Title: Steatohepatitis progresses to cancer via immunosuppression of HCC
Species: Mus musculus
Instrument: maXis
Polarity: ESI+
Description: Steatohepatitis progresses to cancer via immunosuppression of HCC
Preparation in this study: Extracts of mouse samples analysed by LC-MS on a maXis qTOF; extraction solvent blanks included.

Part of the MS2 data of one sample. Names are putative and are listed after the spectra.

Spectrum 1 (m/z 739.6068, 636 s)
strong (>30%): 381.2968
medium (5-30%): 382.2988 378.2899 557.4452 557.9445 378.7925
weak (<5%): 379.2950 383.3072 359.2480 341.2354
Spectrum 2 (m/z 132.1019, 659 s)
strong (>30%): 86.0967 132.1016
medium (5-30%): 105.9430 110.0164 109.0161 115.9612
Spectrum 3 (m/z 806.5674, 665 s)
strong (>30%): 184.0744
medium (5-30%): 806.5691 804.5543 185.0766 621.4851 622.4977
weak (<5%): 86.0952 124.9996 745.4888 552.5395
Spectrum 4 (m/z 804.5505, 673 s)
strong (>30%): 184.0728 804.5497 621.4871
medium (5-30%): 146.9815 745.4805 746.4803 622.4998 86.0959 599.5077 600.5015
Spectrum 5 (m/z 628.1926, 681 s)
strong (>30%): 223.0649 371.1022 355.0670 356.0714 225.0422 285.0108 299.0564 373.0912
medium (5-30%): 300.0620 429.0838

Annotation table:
1 (739.6068): The ion is C42H84NaO8+. Estimated probability 0.97.
Assigned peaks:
- m/z 557.4452 C32H61O7+
2 (132.1019): C6H14NO2+; most likely C6H13NO2 as [M+H]+. No structure assigned. Estimated probability 0.93.
Chance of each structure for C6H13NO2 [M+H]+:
- Isoleucine, CCC(C)C(N)C(=O)O (30%)
- Leucine, CC(C)CC(N)C(=O)O (4%)
- other (66%)
Assigned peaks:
- m/z 86.0967 C5H12N+
- m/z 132.1016 C6H14NO2+ precursor
3 (806.5674): Lipid: PC 38:6 (C46H80NO8P, [M+H]+). Only the total of carbons and double bonds is known.
Assigned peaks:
- m/z 86.0952 C5H12N+
- m/z 124.9996 C2H6O4P+
- m/z 806.5691 C46H81NO8P+ precursor
4 (804.5505): The ion is C44H80NNaO8P+. Class: Glycerophospholipids.
Assigned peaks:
- m/z 86.0959 C5H12N+
- m/z 146.9815 C2H5NaO4P+
- m/z 745.4805 C41H71NaO8P+
- m/z 746.4803 C40H70NNaO8P+
- m/z 804.5497 C44H80NNaO8P+ precursor
5 (628.1926): Level 4: C27H34NO16+.
Assigned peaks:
- m/z 299.0564 C16H11O6+
- m/z 355.0670 C15H15O10+
- m/z 373.0912 C19H17O8+
- m/z 429.0838 C14H21O15+
